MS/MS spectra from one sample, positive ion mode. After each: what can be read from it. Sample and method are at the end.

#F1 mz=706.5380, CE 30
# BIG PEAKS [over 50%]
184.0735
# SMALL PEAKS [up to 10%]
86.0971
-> PC 30:0, C38H76NO8P, [M+H]+; phosphatidylcholine by its class-specific fragments. RT 2.9 min.
Peak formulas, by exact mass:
86.0971 = C5H12N+
184.0735 = C5H15NO4P+

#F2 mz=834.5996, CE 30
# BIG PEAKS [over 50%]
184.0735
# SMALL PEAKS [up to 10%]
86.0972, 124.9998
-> Lipid PC 40:6 (C48H84NO8P, [M+H]+); chains and positions are not fixed. RT 2.9 min.
Peak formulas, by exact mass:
86.0972 = C5H12N+
124.9998 = C2H6O4P+
184.0735 = C5H15NO4P+

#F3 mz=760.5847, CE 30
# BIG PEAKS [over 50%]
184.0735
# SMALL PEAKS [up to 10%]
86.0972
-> Likely formula C42H82NO8P ([M+H]+, ion C42H83NO8P+). Likely class: Glycerophospholipids. RT 3.0 min.
Peak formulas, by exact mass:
86.0972 = C5H12N+
184.0735 = C5H15NO4P+

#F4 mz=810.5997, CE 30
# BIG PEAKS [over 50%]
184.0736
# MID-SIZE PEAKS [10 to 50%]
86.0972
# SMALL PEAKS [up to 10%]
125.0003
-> Likely formula C46H84NO8P ([M+H]+, ion C46H85NO8P+). Likely class: Glycerophospholipids. RT 3.0 min.
Peak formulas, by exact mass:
86.0972 = C5H12N+
125.0003 = C2H6O4P+
184.0736 = C5H15NO4P+

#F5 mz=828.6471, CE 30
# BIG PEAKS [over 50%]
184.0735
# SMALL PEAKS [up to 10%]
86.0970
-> Composition C47H91NO8P+; not identified further. RT 3.0 min.
Peak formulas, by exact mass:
86.0970 = C5H12N+
184.0735 = C5H15NO4P+

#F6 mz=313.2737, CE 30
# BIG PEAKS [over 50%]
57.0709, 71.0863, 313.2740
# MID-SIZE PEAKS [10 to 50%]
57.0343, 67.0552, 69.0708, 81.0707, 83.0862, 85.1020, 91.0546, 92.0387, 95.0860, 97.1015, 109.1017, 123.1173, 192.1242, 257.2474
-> Composition C19H37O3+; not identified further. Possibly formed in the source. RT 3.0 min.
Peak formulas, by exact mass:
57.0343 = C3H5O+
57.0709 = C4H9+
67.0552 = C5H7+
69.0708 = C5H9+
71.0863 = C5H11+
81.0707 = C6H9+
83.0862 = C6H11+
85.1020 = C6H13+
91.0546 = C7H7+
95.0860 = C7H11+
97.1015 = C7H13+
109.1017 = C8H13+
123.1173 = C9H15+
313.2740 = precursor

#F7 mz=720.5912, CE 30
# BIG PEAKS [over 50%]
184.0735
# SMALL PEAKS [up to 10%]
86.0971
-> Level 3: PC O-32:0 | C40H82NO7P | [M+H]+. RT 3.0 min.
Peak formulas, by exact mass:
86.0971 = C5H12N+
184.0735 = C5H15NO4P+

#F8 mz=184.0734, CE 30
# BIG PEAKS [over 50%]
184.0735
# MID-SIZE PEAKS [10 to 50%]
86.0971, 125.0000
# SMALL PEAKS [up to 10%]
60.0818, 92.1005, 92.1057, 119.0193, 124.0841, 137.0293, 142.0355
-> Composition C5H15NO4P+; not identified further. Possibly formed in the source. RT 3.1 min.
Peak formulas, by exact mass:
60.0818 = C3H10N+
86.0971 = C5H12N+ (loss of H3PO4)
125.0000 = C2H6O4P+ (loss of C3H9N)
184.0735 = precursor

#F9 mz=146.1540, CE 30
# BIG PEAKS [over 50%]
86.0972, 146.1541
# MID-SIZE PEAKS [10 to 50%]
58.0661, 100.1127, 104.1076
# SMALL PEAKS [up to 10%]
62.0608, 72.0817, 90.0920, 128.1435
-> Likely formula C8H19NO ([M+H]+, ion C8H20NO+). RT 3.1 min.
Chance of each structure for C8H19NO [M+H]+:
N-ethyl-N-propylpropan-1-amine oxide, CCC[N+]([O-])(CC)CCC: 31%
CCCC[N+](C)([O-])CCC (in silico): 6%
something else: 63%
Peak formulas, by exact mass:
58.0661 = C3H8N+ (loss of C5H12O)
62.0608 = C2H8NO+ (loss of C6H12)
72.0817 = C4H10N+ (loss of C4H10O)
86.0972 = C5H12N+ (loss of C3H8O)
90.0920 = C4H12NO+ (loss of C4H8)
100.1127 = C6H14N+ (loss of C2H6O)
104.1076 = C5H14NO+ (loss of C3H6)
128.1435 = C8H18N+ (loss of H2O)
146.1541 = precursor

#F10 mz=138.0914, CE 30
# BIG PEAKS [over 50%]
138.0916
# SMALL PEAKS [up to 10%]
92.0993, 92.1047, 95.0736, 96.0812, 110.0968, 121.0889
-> Composition C8H12NO+; not identified further. RT 3.1 min.
Peak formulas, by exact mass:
96.0812 = C6H10N+ (loss of C2H2O)
110.0968 = C7H12N+ (loss of CO)
121.0889 = C8H11N+•
138.0916 = precursor

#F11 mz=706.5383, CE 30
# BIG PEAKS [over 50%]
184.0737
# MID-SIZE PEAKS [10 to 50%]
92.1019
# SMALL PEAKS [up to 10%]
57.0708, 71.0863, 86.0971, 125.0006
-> Level 3: PC 30:0 | C38H76NO8P | [M+H]+. RT 3.1 min.
Peak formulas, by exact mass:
57.0708 = C4H9+
71.0863 = C5H11+
86.0971 = C5H12N+
125.0006 = C2H6O4P+
184.0737 = C5H15NO4P+

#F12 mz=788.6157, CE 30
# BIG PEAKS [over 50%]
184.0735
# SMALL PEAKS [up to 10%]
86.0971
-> PC 36:1, C44H86NO8P, [M+H]+; phosphatidylcholine by its class-specific fragments. Only the total of carbons and double bonds is known. RT 3.1 min.
Peak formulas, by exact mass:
86.0971 = C5H12N+
184.0735 = C5H15NO4P+

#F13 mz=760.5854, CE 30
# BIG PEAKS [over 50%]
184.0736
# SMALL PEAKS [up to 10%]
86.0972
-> Level 3: PC 34:1 | C42H82NO8P | [M+H]+. RT 3.1 min.
Peak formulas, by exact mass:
86.0972 = C5H12N+
184.0736 = C5H15NO4P+

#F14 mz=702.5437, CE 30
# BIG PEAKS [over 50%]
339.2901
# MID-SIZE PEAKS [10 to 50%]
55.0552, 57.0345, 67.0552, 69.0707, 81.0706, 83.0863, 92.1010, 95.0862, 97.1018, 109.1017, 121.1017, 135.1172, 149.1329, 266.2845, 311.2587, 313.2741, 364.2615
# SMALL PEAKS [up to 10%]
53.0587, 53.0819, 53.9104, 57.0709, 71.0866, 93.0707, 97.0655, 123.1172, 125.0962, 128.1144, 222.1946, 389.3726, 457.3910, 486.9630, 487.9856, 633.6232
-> Composition C39H77NO7P+; not identified further. RT 3.2 min.
Peak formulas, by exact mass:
55.0552 = C4H7+
57.0345 = C3H5O+
57.0709 = C4H9+
67.0552 = C5H7+
69.0707 = C5H9+
71.0866 = C5H11+
81.0706 = C6H9+
83.0863 = C6H11+
93.0707 = C7H9+
95.0862 = C7H11+
97.0655 = C6H9O+
97.1018 = C7H13+
109.1017 = C8H13+
121.1017 = C9H13+
123.1172 = C9H15+
125.0962 = C8H13O+
135.1172 = C10H15+
149.1329 = C11H17+
311.2587 = C19H35O3+
339.2901 = C21H39O3+
364.2615 = C22H36O4+•

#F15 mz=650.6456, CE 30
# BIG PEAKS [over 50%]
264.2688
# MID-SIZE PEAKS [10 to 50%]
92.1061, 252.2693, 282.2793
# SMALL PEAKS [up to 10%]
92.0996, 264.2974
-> Cer 18:1;O2/24:0, C42H83NO3, [M+H]+; ceramide by its class-specific fragments. Double-bond positions are not determined. RT 3.2 min.
Peak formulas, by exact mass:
252.2693 = C17H34N+

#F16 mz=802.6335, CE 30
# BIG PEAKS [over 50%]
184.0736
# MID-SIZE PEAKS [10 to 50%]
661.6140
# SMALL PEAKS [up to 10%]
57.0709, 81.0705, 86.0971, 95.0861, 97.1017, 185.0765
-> Composition C45H89NO8P+; not identified further. RT 3.2 min.
Peak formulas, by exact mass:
57.0709 = C4H9+
81.0705 = C6H9+
86.0971 = C5H12N+
95.0861 = C7H11+
97.1017 = C7H13+
184.0736 = C5H15NO4P+
661.6140 = C43H81O4+

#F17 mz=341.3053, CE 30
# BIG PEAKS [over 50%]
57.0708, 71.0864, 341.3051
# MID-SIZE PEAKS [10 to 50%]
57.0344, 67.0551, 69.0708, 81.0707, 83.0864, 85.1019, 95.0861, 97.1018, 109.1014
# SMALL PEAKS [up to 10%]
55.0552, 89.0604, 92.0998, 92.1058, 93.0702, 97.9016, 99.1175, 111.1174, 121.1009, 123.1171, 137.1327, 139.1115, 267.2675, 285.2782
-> Composition C21H41O3+; not identified further. Possibly formed in the source. RT 3.2 min.
Peak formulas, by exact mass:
55.0552 = C4H7+
57.0344 = C3H5O+
57.0708 = C4H9+
67.0551 = C5H7+
69.0708 = C5H9+
71.0864 = C5H11+
81.0707 = C6H9+
83.0864 = C6H11+
85.1019 = C6H13+
93.0702 = C7H9+
95.0861 = C7H11+
97.1018 = C7H13+
99.1175 = C7H15+
109.1014 = C8H13+
111.1174 = C8H15+
121.1009 = C9H13+
123.1171 = C9H15+
137.1327 = C10H17+
341.3051 = precursor

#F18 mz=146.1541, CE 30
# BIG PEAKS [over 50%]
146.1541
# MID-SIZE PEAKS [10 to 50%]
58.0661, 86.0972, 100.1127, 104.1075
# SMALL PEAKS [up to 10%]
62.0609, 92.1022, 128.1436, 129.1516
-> Likely formula C8H19NO ([M+H]+, ion C8H20NO+). RT 3.2 min.
Chance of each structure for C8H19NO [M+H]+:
N-ethyl-N-propylpropan-1-amine oxide, CCC[N+]([O-])(CC)CCC: 31%
CCCC[N+](C)([O-])CCC (in silico): 6%
something else: 63%
Peak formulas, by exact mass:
58.0661 = C3H8N+ (loss of C5H12O)
62.0609 = C2H8NO+ (loss of C6H12)
86.0972 = C5H12N+ (loss of C3H8O)
100.1127 = C6H14N+ (loss of C2H6O)
104.1075 = C5H14NO+ (loss of C3H6)
128.1436 = C8H18N+ (loss of H2O)
146.1541 = precursor

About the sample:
Organism or sample type: Homo sapiens
Instrument: Thermo Q Exactive Orbitrap
Method: positive ion mode, C18 reversed phase
Strain: A375
Extract: methanol
Material: melanoma cells
Sample: chromatography: Reversed phase; Phenomenex Kinetex C18 (30 x 2.1mm,1.7 um)
Title: Ranolazine induced metabolic rewiring improves melanoma responses to targeted therapy and immunotherapy - lipidomics
